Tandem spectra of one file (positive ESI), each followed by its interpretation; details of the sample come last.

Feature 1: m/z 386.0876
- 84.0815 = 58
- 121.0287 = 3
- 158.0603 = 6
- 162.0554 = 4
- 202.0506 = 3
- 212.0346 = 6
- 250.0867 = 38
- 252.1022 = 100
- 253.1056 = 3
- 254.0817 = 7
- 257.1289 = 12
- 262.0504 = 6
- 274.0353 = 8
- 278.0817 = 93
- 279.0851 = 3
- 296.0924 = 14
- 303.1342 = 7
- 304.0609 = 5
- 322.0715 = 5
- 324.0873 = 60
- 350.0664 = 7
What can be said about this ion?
Composition C19H16NO8+; not identified further. Retention time: 12.5 min.
Annotated peaks: 158.0603 C10H8NO+; 162.0554 C9H8NO2+; 250.0867 C16H12NO2+; 252.1022 C16H14NO2+; 254.0817 C15H12NO3+; 274.0353 C13H8NO6+; 278.0817 C17H12NO3+; 296.0924 C17H14NO4+; 304.0609 C18H10NO4+; 322.0715 C18H12NO5+; 324.0873 C18H14NO5+; 350.0664 C19H12NO6+

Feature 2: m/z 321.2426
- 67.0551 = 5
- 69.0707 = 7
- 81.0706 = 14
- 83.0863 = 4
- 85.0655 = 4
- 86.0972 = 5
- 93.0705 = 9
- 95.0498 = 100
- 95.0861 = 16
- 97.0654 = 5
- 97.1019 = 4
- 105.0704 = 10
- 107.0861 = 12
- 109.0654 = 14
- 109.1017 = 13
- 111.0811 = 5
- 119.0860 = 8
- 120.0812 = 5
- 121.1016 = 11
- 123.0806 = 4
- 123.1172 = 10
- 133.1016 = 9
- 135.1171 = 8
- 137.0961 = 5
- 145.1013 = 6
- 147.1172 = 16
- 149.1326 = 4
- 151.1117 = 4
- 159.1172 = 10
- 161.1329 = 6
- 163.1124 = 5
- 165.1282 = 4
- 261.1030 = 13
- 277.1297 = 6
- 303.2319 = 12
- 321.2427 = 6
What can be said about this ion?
Level 3: related to FA 18:3 methyl ester, with +CO (+27.9949 Da). (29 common, 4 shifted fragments) That gives C20H32O3 ([M+H]+). The link is tentative. Retention time: 12.5 min.
Annotated peaks: 67.0551 C5H7+; 69.0707 C5H9+; 81.0706 C6H9+; 83.0863 C6H11+; 85.0655 C5H9O+; 93.0705 C7H9+; 95.0498 C6H7O+; 95.0861 C7H11+; 97.0654 C6H9O+; 97.1019 C7H13+; 105.0704 C8H9+; 107.0861 C8H11+; 109.0654 C7H9O+; 109.1017 C8H13+; 111.0811 C7H11O+; 119.0860 C9H11+; 121.1016 C9H13+; 123.0806 C8H11O+; 123.1172 C9H15+; 133.1016 C10H13+; 135.1171 C10H15+; 137.0961 C9H13O+; 145.1013 C11H13+; 147.1172 C11H15+; 149.1326 C11H17+; 151.1117 C10H15O+; 159.1172 C12H15+; 161.1329 C12H17+; 163.1124 C11H15O+; 165.1282 C11H17O+; 321.2427 C20H33O3+ (precursor)

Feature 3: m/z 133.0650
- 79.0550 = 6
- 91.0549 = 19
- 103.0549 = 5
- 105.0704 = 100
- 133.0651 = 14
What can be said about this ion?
Composition C9H9O+; not identified further. Retention time: 12.5 min.
Annotated peaks: 79.0550 C6H7+; 91.0549 C7H7+; 103.0549 C8H7+; 105.0704 C8H9+; 133.0651 C9H9O+ (precursor)

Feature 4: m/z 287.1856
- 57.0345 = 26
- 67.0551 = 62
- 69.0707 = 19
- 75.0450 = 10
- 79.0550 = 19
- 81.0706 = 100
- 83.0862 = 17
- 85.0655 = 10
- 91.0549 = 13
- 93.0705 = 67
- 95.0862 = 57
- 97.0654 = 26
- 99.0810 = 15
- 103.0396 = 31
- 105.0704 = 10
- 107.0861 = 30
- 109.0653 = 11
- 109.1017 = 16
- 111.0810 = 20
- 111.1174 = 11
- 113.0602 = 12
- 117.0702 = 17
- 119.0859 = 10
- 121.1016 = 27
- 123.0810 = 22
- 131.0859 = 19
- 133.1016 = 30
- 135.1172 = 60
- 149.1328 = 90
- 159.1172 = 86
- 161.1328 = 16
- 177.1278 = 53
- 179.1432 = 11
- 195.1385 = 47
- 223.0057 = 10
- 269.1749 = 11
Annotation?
Composition C15H27O5+; not identified further. Retention time: 12.5 min.
Annotated peaks: 57.0345 C3H5O+; 67.0551 C5H7+; 69.0707 C5H9+; 75.0450 C3H7O2+; 79.0550 C6H7+; 81.0706 C6H9+; 83.0862 C6H11+; 85.0655 C5H9O+; 91.0549 C7H7+; 93.0705 C7H9+; 95.0862 C7H11+; 97.0654 C6H9O+; 99.0810 C6H11O+; 103.0396 C4H7O3+; 105.0704 C8H9+; 107.0861 C8H11+; 109.0653 C7H9O+; 109.1017 C8H13+; 111.0810 C7H11O+; 111.1174 C8H15+; 113.0602 C6H9O2+; 117.0702 C9H9+; 119.0859 C9H11+; 121.1016 C9H13+; 123.0810 C8H11O+; 131.0859 C10H11+; 133.1016 C10H13+; 135.1172 C10H15+; 149.1328 C11H17+; 159.1172 C12H15+; 161.1328 C12H17+; 177.1278 C12H17O+; 179.1432 C12H19O+; 195.1385 C12H19O2+; 269.1749 C15H25O4+

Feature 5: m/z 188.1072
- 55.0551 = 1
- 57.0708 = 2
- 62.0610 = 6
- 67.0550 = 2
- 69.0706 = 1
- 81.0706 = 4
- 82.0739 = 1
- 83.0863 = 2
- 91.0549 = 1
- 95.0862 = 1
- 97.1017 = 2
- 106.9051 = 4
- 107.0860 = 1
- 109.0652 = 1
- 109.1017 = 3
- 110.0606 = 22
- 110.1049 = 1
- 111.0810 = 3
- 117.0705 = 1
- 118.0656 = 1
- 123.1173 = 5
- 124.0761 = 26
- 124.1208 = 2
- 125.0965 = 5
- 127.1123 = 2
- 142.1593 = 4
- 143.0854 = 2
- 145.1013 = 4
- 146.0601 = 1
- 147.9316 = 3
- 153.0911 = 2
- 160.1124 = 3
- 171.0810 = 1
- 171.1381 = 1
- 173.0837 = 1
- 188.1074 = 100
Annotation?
Composition C12H14NO+; not identified further. Retention time: 12.5 min.
Annotated peaks: 55.0551 C4H7+; 57.0708 C4H9+; 62.0610 C2H8NO+; 67.0550 C5H7+; 69.0706 C5H9+; 81.0706 C6H9+; 83.0863 C6H11+; 91.0549 C7H7+; 95.0862 C7H11+; 107.0860 C8H11+; 109.0652 C7H9O+; 110.0606 C6H8NO+; 111.0810 C7H11O+; 117.0705 C9H9+; 118.0656 C8H8N+; 124.0761 C7H10NO+; 143.0854 C11H11+; 145.1013 C11H13+; 146.0601 C9H8NO+; 160.1124 C11H14N+; 171.0810 C12H11O+; 188.1074 C12H14NO+ (precursor)

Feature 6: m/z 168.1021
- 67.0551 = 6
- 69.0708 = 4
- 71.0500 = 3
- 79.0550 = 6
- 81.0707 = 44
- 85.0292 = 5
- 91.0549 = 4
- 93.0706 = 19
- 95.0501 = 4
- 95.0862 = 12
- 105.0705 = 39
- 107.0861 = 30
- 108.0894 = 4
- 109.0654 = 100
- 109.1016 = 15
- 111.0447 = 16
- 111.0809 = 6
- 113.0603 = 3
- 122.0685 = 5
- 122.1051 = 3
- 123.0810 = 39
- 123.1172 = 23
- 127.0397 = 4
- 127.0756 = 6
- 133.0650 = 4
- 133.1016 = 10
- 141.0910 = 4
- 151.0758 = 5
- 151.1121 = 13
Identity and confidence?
Composition C9H14NO2+; not identified further. Retention time: 12.6 min.
Structure candidates, most likely first: Azaspirodecanedione, O=C1CC2(CCCC2)CC(=O)N1 as [M+H]+ (8%); Hydrocinnamic acid, O=C(O)CCc1ccccc1 as [M+NH4]+ (6%); 2,5-Dihydrophenylalanine, NC(CC1=CCC=CC1)C(=O)O as [M+H]+ (3%); none of these (83%)
Annotated peaks: 67.0551 C5H7+; 79.0550 C6H7+; 81.0707 C6H9+; 85.0292 C4H5O2+; 93.0706 C7H9+; 95.0862 C7H11+; 105.0705 C8H9+; 107.0861 C8H11+; 109.0654 C7H9O+; 109.1016 C8H13+; 111.0447 C6H7O2+; 111.0809 C7H11O+; 123.0810 C8H11O+; 127.0756 C7H11O2+; 151.0758 C9H11O2+

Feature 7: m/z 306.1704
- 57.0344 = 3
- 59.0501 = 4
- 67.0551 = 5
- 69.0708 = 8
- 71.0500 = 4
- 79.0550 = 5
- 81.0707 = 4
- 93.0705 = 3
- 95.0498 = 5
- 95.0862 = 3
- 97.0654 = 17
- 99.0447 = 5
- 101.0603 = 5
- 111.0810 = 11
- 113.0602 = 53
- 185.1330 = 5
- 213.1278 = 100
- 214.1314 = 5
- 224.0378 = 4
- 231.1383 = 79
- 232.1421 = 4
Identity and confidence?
Composition C17H24NO4+; not identified further. Retention time: 12.6 min.
Annotated peaks: 67.0551 C5H7+; 69.0708 C5H9+; 79.0550 C6H7+; 95.0498 C6H7O+; 97.0654 C6H9O+; 99.0447 C5H7O2+; 101.0603 C5H9O2+; 111.0810 C7H11O+; 113.0602 C6H9O2+; 185.1330 C14H17+; 213.1278 C15H17O+; 231.1383 C15H19O2+

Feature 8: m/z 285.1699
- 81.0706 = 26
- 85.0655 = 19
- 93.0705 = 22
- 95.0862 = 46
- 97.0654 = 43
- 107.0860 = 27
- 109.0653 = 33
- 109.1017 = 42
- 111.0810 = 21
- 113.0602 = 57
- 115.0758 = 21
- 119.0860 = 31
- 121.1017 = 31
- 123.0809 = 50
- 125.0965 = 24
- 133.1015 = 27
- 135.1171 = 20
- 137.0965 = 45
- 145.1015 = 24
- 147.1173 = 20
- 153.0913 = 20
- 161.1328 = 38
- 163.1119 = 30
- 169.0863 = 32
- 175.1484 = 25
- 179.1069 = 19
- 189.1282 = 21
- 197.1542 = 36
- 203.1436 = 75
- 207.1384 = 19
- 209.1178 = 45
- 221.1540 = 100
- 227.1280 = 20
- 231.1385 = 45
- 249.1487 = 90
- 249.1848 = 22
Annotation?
Composition C15H25O5+; not identified further. Retention time: 12.6 min.
Annotated peaks: 81.0706 C6H9+; 85.0655 C5H9O+; 93.0705 C7H9+; 95.0862 C7H11+; 97.0654 C6H9O+; 107.0860 C8H11+; 109.0653 C7H9O+; 109.1017 C8H13+; 111.0810 C7H11O+; 113.0602 C6H9O2+; 115.0758 C6H11O2+; 119.0860 C9H11+; 121.1017 C9H13+; 123.0809 C8H11O+; 125.0965 C8H13O+; 133.1015 C10H13+; 135.1171 C10H15+; 137.0965 C9H13O+; 145.1015 C11H13+; 147.1173 C11H15+; 153.0913 C9H13O2+; 161.1328 C12H17+; 163.1119 C11H15O+; 169.0863 C9H13O3+; 175.1484 C13H19+; 179.1069 C11H15O2+; 189.1282 C13H17O+; 197.1542 C12H21O2+; 203.1436 C14H19O+; 207.1384 C13H19O2+; 209.1178 C12H17O3+; 221.1540 C14H21O2+; 227.1280 C12H19O4+; 231.1385 C15H19O2+; 249.1487 C15H21O3+

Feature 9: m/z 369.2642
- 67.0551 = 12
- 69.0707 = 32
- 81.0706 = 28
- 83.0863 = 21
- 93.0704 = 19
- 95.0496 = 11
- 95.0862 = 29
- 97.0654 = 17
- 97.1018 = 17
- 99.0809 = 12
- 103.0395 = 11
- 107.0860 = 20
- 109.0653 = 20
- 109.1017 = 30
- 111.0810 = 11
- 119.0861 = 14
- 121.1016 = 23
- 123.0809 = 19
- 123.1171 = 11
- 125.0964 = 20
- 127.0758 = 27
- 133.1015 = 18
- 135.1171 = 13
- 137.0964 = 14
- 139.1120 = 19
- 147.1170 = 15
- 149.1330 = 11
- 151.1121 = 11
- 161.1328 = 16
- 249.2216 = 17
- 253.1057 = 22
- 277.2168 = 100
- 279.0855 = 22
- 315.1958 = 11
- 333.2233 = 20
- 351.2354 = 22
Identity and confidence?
Composition C21H37O5+; not identified further. Retention time: 12.6 min.
Annotated peaks: 67.0551 C5H7+; 69.0707 C5H9+; 81.0706 C6H9+; 83.0863 C6H11+; 93.0704 C7H9+; 95.0496 C6H7O+; 95.0862 C7H11+; 97.0654 C6H9O+; 97.1018 C7H13+; 99.0809 C6H11O+; 103.0395 C4H7O3+; 107.0860 C8H11+; 109.0653 C7H9O+; 109.1017 C8H13+; 111.0810 C7H11O+; 119.0861 C9H11+; 121.1016 C9H13+; 123.0809 C8H11O+; 123.1171 C9H15+; 125.0964 C8H13O+; 127.0758 C7H11O2+; 133.1015 C10H13+; 135.1171 C10H15+; 137.0964 C9H13O+; 139.1120 C9H15O+; 147.1170 C11H15+; 149.1330 C11H17+; 151.1121 C10H15O+; 161.1328 C12H17+; 249.2216 C17H29O+; 277.2168 C18H29O2+

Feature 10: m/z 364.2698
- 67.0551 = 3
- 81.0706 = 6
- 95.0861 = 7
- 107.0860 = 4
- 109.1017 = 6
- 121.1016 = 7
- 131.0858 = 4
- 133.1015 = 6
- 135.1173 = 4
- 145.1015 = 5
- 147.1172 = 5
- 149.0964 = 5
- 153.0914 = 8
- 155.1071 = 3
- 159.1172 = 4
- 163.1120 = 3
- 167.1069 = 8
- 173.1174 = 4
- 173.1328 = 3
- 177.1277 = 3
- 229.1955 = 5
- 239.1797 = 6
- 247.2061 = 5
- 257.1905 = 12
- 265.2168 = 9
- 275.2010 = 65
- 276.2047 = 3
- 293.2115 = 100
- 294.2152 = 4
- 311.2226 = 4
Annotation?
Ion C18H38NO6+, likely [M+NH4]+ of C18H34O6; structure open. Class: Fatty Acyls. Retention time: 12.6 min.
Structure candidates for C18H34O6 [M+NH4]+, most likely first: Phloionic acid, O=C(O)CCCCCCCC(O)C(O)CCCCCCCC(=O)O (30%); none of these (70%)
Annotated peaks: 81.0706 C6H9+; 95.0861 C7H11+; 109.1017 C8H13+; 121.1016 C9H13+; 133.1015 C10H13+; 145.1015 C11H13+; 147.1172 C11H15+; 149.0964 C10H13O+; 153.0914 C9H13O2+; 159.1172 C12H15+; 167.1069 C10H15O2+; 229.1955 C17H25+; 247.2061 C17H27O+; 265.2168 C17H29O2+; 275.2010 C18H27O2+; 293.2115 C18H29O3+

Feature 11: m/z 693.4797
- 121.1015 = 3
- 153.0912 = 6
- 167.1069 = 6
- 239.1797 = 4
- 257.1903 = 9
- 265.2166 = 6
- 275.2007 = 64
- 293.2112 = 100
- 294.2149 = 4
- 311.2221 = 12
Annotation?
Composition C36H69O12+; not identified further. Class: Fatty Acyls. Retention time: 12.6 min.
Structure candidates for C18H34O6 [2M+H]+, most likely first: Phloionic acid, O=C(O)CCCCCCCC(O)C(O)CCCCCCCC(=O)O (20%); none of these (80%)
Annotated peaks: 153.0912 C9H13O2+; 167.1069 C10H15O2+; 239.1797 C18H23+; 257.1903 C18H25O+; 265.2166 C17H29O2+; 275.2007 C18H27O2+; 293.2112 C18H29O3+; 311.2221 C18H31O4+

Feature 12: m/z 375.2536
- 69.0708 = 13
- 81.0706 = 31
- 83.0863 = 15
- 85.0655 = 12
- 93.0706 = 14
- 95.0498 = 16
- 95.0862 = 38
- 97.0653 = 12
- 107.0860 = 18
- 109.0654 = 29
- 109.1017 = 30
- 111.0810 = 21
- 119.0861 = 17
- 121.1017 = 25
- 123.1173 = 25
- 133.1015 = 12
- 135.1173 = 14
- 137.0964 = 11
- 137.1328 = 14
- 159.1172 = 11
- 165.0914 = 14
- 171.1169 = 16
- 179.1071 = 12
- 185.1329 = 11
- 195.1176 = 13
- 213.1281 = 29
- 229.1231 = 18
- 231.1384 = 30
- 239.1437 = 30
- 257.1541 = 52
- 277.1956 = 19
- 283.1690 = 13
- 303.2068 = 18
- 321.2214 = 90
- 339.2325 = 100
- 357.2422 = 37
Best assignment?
Composition C23H35O4+; not identified further. Class: Steroids and steroid derivatives. Retention time: 12.6 min.
Structure candidates, most likely first: CC(CC(=O)O)C1CCC2C3C(=O)CC4CC(O)CCC4(C)C3CC(O)C12C as [M+H-H2O]+ (40%); CC12CCC(O)CC1CCC1C2CC(O)C2(C)C(C3=CC(=O)OC3)CCC12 as [M+H]+ (7%); Digitoxigenin, CC12CCC(O)CC1CCC1C2CCC2(C)C(C3=CC(=O)OC3)CCC12O as [M+H]+ (4%); CC12CCC(O)CC1CC(=O)C1C2CC(O)C2(C)C(CCCC(=O)O)CCC12 as [M+H-H2O]+ (3%); none of these (46%)
Annotated peaks: 69.0708 C5H9+; 81.0706 C6H9+; 83.0863 C6H11+; 85.0655 C5H9O+; 93.0706 C7H9+; 95.0498 C6H7O+; 95.0862 C7H11+; 97.0653 C6H9O+; 107.0860 C8H11+; 109.0654 C7H9O+; 109.1017 C8H13+; 111.0810 C7H11O+; 119.0861 C9H11+; 121.1017 C9H13+; 123.1173 C9H15+; 133.1015 C10H13+; 135.1173 C10H15+; 137.0964 C9H13O+; 137.1328 C10H17+; 159.1172 C12H15+; 165.0914 C10H13O2+; 171.1169 C13H15+; 179.1071 C11H15O2+; 185.1329 C14H17+; 195.1176 C15H15+; 213.1281 C15H17O+; 229.1231 C15H17O2+; 231.1384 C15H19O2+; 257.1541 C17H21O2+; 277.1956 C21H25+; 321.2214 C23H29O+; 339.2325 C23H31O2+

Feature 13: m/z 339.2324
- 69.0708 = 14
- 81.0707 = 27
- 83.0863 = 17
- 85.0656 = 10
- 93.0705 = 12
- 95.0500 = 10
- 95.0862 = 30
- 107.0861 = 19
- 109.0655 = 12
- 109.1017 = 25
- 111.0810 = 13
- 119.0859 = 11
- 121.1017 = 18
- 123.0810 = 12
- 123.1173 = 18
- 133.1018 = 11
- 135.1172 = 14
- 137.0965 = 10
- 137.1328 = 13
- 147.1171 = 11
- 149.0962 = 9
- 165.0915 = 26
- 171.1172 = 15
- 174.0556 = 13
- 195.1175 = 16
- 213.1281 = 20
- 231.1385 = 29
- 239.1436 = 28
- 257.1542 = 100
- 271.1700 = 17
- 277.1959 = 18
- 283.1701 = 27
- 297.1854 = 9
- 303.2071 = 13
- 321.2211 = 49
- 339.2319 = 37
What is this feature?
Composition C23H31O2+; not identified further. Retention time: 12.7 min.
Structure candidates for C23H34O4 [M+H-2H2O]+, most likely first: Calcitroate, C=C1C(=CC=C2CCCC3(C)C2CCC3C(C)CC(=O)O)CC(O)CC1O (11%); CC(CC(=O)O)C1CCC2C3C(=O)CC4CC(=O)CCC4(C)C3CCC12C (7%); CC12CCCCC1CC(=O)C1C2CC(=O)C2(C)C(CCCC(=O)O)CCC12 (5%); Digitoxigenin, CC12CCC(O)CC1CCC1C2CCC2(C)C(C3=CC(=O)OC3)CCC12O (5%); none of these (72%)
Annotated peaks: 69.0708 C5H9+; 81.0707 C6H9+; 83.0863 C6H11+; 85.0656 C5H9O+; 93.0705 C7H9+; 95.0500 C6H7O+; 95.0862 C7H11+; 107.0861 C8H11+; 109.0655 C7H9O+; 109.1017 C8H13+; 111.0810 C7H11O+; 119.0859 C9H11+; 121.1017 C9H13+; 123.0810 C8H11O+; 123.1173 C9H15+; 133.1018 C10H13+; 135.1172 C10H15+; 137.0965 C9H13O+; 137.1328 C10H17+; 147.1171 C11H15+; 149.0962 C10H13O+; 165.0915 C10H13O2+; 171.1172 C13H15+; 195.1175 C15H15+; 213.1281 C15H17O+; 231.1385 C15H19O2+; 239.1436 C17H19O+; 257.1542 C17H21O2+; 271.1700 C18H23O2+; 277.1959 C21H25+; 283.1701 C19H23O2+; 297.1854 C20H25O2+; 339.2319 C23H31O2+ (precursor)

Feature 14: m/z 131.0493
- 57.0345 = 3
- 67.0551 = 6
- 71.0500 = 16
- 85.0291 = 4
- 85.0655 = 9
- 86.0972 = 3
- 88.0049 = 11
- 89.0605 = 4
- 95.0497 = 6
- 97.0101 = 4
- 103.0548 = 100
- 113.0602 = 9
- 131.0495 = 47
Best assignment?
Composition C9H7O+; not identified further. Retention time: 12.7 min.
Annotated peaks: 103.0548 C8H7+; 131.0495 C9H7O+ (precursor)

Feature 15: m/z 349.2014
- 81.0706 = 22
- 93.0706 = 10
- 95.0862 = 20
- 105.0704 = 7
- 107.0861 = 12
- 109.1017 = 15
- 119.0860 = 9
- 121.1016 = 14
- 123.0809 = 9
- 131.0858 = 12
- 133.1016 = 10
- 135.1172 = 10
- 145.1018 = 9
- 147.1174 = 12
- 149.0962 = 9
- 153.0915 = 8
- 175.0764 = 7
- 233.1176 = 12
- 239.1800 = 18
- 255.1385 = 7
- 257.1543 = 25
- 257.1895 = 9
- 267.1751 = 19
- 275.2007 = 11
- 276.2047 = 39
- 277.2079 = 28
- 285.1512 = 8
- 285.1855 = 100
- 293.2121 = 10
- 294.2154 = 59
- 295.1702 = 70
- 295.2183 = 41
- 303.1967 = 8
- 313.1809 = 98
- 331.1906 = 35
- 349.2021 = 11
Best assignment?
Composition C20H29O5+; not identified further. Retention time: 12.7 min.
Annotated peaks: 81.0706 C6H9+; 93.0706 C7H9+; 95.0862 C7H11+; 105.0704 C8H9+; 107.0861 C8H11+; 109.1017 C8H13+; 119.0860 C9H11+; 121.1016 C9H13+; 123.0809 C8H11O+; 131.0858 C10H11+; 133.1016 C10H13+; 135.1172 C10H15+; 145.1018 C11H13+; 147.1174 C11H15+; 149.0962 C10H13O+; 153.0915 C9H13O2+; 175.0764 C11H11O2+; 233.1176 C14H17O3+; 239.1800 C18H23+; 255.1385 C17H19O2+; 257.1543 C17H21O2+; 267.1751 C19H23O+; 275.2007 C18H27O2+; 285.1855 C19H25O2+; 293.2121 C18H29O3+; 295.1702 C20H23O2+; 303.1967 C19H27O3+; 313.1809 C20H25O3+; 331.1906 C20H27O4+; 349.2021 C20H29O5+ (precursor)

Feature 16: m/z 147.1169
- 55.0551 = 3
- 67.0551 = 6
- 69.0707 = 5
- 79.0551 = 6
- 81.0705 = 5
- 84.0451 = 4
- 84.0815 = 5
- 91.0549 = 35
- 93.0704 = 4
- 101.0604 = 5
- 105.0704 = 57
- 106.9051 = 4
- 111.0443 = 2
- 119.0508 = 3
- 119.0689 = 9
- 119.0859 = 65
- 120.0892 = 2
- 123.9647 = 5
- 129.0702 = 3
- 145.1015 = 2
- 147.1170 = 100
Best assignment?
Composition C11H15+; not identified further. Retention time: 12.7 min.
Annotated peaks: 55.0551 C4H7+; 67.0551 C5H7+; 69.0707 C5H9+; 79.0551 C6H7+; 81.0705 C6H9+; 91.0549 C7H7+; 93.0704 C7H9+; 105.0704 C8H9+; 119.0859 C9H11+; 147.1170 C11H15+ (precursor)

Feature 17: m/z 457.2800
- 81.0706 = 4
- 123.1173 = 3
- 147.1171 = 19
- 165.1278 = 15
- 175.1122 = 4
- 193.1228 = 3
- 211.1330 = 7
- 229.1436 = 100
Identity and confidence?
Composition C24H41O8+; not identified further. Class: Fatty Acyls. Retention time: 12.8 min.
Annotated peaks: 147.1171 C11H15+; 165.1278 C11H17O+; 211.1330 C12H19O3+; 229.1436 C12H21O4+

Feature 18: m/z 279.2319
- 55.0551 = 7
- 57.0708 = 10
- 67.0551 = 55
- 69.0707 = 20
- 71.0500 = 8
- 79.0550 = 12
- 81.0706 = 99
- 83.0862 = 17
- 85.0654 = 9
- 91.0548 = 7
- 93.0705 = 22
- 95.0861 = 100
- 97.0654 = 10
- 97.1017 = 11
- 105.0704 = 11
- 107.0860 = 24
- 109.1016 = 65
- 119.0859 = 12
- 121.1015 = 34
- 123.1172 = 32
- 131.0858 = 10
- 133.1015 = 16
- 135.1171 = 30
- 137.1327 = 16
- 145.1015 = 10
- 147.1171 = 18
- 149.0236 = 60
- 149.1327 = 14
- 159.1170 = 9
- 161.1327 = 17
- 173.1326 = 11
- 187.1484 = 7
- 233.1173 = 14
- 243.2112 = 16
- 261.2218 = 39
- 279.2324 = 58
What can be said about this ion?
C18H30O2, seen as [M+H]+: FA 18:3. Double-bond position and branching are not determined. Compound class: fatty acid. Retention time: 12.8 min.
Annotated peaks: 55.0551 C4H7+; 67.0551 C5H7+; 69.0707 C5H9+; 79.0550 C6H7+; 81.0706 C6H9+; 83.0862 C6H11+; 85.0654 C5H9O+; 93.0705 C7H9+; 95.0861 C7H11+; 97.0654 C6H9O+; 97.1017 C7H13+; 105.0704 C8H9+; 107.0860 C8H11+; 109.1016 C8H13+; 119.0859 C9H11+; 121.1015 C9H13+; 123.1172 C9H15+; 131.0858 C10H11+; 133.1015 C10H13+; 135.1171 C10H15+; 137.1327 C10H17+; 145.1015 C11H13+; 147.1171 C11H15+; 149.1327 C11H17+; 161.1327 C12H17+; 261.2218 C18H29O+; 279.2324 C18H31O2+ (precursor)

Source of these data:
Source: Mus musculus
Mass spectrometer: Q-Exactive
Study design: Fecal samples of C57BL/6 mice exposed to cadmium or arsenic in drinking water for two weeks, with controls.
Sample metadata: medium: drinking water; material: feces; method: nanoLC Q-Exactive positive DDA; strain: C57BL/6; time: 2 weeks exposure
Study: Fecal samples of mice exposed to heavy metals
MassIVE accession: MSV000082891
